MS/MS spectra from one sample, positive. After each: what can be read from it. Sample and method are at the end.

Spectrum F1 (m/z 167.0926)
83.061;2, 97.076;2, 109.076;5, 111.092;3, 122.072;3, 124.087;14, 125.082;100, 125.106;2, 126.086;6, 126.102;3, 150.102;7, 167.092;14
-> C7H11N4O+; most likely C7H10N4O as [M+H]+. No structure assigned. Likely class: Organonitrogen compounds. Retention 7.4 min.
Peak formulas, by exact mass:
167.092 C7H11N4O+ precursor
125.082 C5H9N4+ (C2H2O lost)
124.087 C6H10N3+ (HNCO lost)
109.076 C6H9N2+ (CH2N2O lost)
Chance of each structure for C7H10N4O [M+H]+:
CC(=O)Nc1nc(C)nc(C)n1 (in silico): 0.06
CC(=O)Nc1nnc(C)c(C)n1 (in silico): 0.05
N-[6-(methylamino)pyrimidin-4-yl]acetamide, CNc1cc(NC(C)=O)ncn1: 0.04
none of these: 0.85

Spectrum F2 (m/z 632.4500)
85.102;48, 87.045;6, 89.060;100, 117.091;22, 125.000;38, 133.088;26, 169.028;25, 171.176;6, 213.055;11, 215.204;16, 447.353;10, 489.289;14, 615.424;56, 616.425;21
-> C30H67NO10P+; most likely C30H63O10P as [M+NH4]+. No structure assigned. Likely class: Organic phosphoric acids and derivatives. Retention 7.4 min.
Peak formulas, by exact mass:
615.424 C30H64O10P+ (NH3 lost)
125.000 C2H6O4P+
117.091 C6H13O2+
89.060 C4H9O2+
85.102 C6H13+
Chance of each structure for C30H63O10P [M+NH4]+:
bis[2-[2-(2-nonoxyethoxy)ethoxy]ethyl] hydrogen phosphate, CCCCCCCCCOCCOCCOCCOP(=O)(O)OCCOCCOCCOCCCCCCCCC: 0.30
CCCCCCCCCOCCOCCOCCOCCOCCOCCOP(=O)(O)OCCCCCCCCC (in silico): 0.05
none of these: 0.65

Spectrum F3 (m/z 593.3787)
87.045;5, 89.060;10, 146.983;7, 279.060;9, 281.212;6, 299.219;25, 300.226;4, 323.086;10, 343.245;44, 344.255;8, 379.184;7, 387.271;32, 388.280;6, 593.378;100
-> Not annotated. Retention 7.4 min.

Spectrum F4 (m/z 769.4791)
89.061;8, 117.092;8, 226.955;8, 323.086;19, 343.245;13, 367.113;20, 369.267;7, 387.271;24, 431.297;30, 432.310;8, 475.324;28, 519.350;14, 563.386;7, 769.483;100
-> No confident match or formula. Retention 7.4 min.

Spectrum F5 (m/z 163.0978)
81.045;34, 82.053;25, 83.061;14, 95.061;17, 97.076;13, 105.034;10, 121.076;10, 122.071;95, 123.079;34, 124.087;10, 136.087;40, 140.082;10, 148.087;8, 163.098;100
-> Composition C8H11N4+; not identified further. Retention 7.5 min.
Peak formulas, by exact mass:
163.098 C8H11N4+ precursor
136.087 C7H10N3+ (HCN lost)
124.087 C6H10N3+ (C2HN lost)
123.079 C6H9N3+•
122.071 C6H8N3+ (C2H3N lost)
121.076 C7H9N2+ (CH2N2 lost)
97.076 C5H9N2+ (C3H2N2 lost)
95.061 C5H7N2+ (C3H4N2 lost)
83.061 C4H7N2+ (C4H4N2 lost)
81.045 C4H5N2+ (C4H6N2 lost)

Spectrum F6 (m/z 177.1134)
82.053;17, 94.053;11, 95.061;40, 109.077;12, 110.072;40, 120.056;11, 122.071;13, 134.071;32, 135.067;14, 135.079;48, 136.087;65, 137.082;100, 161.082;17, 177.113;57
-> Composition C9H13N4+; not identified further. Retention 7.5 min.
Peak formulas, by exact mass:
177.113 C9H13N4+ precursor
161.082 C8H9N4+ (CH4 lost)
137.082 C6H9N4+ (C3H4 lost)
136.087 C7H10N3+ (C2H3N lost)
135.079 C7H9N3+•
135.067 C6H7N4+ (C3H6 lost)
134.071 C7H8N3+ (C2H5N lost)
122.071 C6H8N3+ (C3H5N lost)
120.056 C6H6N3+ (C3H7N lost)
110.072 C5H8N3+ (C4H5N lost)
109.077 C6H9N2+ (C3H4N2 lost)
95.061 C5H7N2+ (C4H6N2 lost)
94.053 C5H6N2+•

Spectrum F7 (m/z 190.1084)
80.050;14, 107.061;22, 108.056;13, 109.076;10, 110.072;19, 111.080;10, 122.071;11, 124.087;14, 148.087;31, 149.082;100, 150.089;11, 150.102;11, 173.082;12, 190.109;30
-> Composition C9H12N5+; not identified further. Retention 7.5 min.
Peak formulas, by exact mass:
190.109 C9H12N5+ precursor
173.082 C9H9N4+ (NH3 lost)
150.102 C8H12N3+ (CN2 lost)
149.082 C7H9N4+ (C2H3N lost)
148.087 C8H10N3+ (CH2N2 lost)
124.087 C6H10N3+ (C3H2N2 lost)
122.071 C6H8N3+ (C3H4N2 lost)
110.072 C5H8N3+ (C4H4N2 lost)
109.076 C6H9N2+ (C3H3N3 lost)
108.056 C5H6N3+ (C4H6N2 lost)
107.061 C6H7N2+ (C3H5N3 lost)
80.050 C5H6N+

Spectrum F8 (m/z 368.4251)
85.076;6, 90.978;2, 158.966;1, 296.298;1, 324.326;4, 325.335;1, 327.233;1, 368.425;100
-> No confident match or formula. Retention 7.6 min.

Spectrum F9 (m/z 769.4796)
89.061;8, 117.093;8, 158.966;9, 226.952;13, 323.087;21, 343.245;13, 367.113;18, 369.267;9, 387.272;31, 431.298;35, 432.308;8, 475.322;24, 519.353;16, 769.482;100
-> Not annotated. Retention 7.6 min.

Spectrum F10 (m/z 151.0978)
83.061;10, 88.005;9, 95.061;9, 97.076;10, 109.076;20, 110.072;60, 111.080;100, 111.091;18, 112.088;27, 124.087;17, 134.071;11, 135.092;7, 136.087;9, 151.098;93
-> Composition C7H11N4+; not identified further. Retention 7.7 min.
Peak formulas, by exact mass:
151.098 C7H11N4+ precursor
134.071 C7H8N3+ (NH3 lost)
124.087 C6H10N3+ (HCN lost)
112.088 C5H10N3+ (C2HN lost)
111.091 C6H11N2+ (CN2 lost)
110.072 C5H8N3+ (C2H3N lost)
109.076 C6H9N2+ (CH2N2 lost)
97.076 C5H9N2+ (C2H2N2 lost)
95.061 C5H7N2+ (C2H4N2 lost)
83.061 C4H7N2+ (C3H4N2 lost)

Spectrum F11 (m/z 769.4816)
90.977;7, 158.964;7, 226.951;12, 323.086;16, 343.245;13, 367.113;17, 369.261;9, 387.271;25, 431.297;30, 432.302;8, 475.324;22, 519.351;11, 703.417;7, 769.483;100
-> Unknown. Retention 7.7 min.

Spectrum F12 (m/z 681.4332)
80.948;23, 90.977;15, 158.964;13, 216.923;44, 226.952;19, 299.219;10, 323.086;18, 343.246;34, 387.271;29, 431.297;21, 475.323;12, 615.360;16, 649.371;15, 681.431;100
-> Not annotated. Retention 7.7 min.

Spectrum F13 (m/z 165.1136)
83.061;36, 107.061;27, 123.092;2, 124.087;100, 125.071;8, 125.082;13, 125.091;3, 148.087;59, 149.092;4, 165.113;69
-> Composition C8H13N4+; not identified further. Retention 7.8 min.
Peak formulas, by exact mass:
165.113 C8H13N4+ precursor
148.087 C8H10N3+ (NH3 lost)
125.082 C5H9N4+ (C3H4 lost)
124.087 C6H10N3+ (C2H3N lost)
107.061 C6H7N2+ (C2H6N2 lost)
83.061 C4H7N2+ (C4H6N2 lost)

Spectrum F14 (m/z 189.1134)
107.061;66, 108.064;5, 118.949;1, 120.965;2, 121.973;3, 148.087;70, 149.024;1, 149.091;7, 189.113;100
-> Composition C10H13N4+; not identified further. Retention 7.8 min.
Peak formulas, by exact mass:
189.113 C10H13N4+ precursor
148.087 C8H10N3+ (C2H3N lost)
107.061 C6H7N2+ (C4H6N2 lost)

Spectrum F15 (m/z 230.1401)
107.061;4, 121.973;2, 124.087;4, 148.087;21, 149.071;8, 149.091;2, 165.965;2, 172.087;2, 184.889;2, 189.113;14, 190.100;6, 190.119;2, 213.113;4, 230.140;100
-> Composition C12H16N5+; not identified further. Retention 7.8 min.
Peak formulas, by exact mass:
230.140 C12H16N5+ precursor
213.113 C12H13N4+ (NH3 lost)
189.113 C10H13N4+ (C2H3N lost)
172.087 C10H10N3+ (C2H6N2 lost)
148.087 C8H10N3+ (C4H6N2 lost)
124.087 C6H10N3+
107.061 C6H7N2+

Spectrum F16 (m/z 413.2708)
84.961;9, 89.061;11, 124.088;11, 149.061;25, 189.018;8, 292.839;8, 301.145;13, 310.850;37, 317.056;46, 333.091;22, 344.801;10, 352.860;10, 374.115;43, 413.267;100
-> No confident match or formula. Retention 7.9 min.

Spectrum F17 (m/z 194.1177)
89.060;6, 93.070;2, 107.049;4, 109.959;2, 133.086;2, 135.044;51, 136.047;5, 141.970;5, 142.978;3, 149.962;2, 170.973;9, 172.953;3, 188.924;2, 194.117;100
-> Composition C11H16NO2+; not identified further. Retention 8.6 min.
Peak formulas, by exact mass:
194.117 C11H16NO2+ precursor
135.044 C8H7O2+ (C3H9N lost)
107.049 C7H7O+ (C4H9NO lost)

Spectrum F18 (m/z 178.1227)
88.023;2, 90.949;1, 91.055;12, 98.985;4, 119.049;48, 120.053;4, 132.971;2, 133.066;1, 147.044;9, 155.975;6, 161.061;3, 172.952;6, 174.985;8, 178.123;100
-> Composition C11H16NO+; not identified further. Retention 8.9 min.
Peak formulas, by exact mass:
178.123 C11H16NO+ precursor
119.049 C8H7O+ (C3H9N lost)
91.055 C7H7+ (C4H9NO lost)

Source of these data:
Source given for the study: environmental samples
MS platform: Q-Exactive
Preparation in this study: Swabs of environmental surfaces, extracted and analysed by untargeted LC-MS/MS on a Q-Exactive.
Setting: human habitat
Material: environmental swab
Dataset: MS Human Habitat Group 2
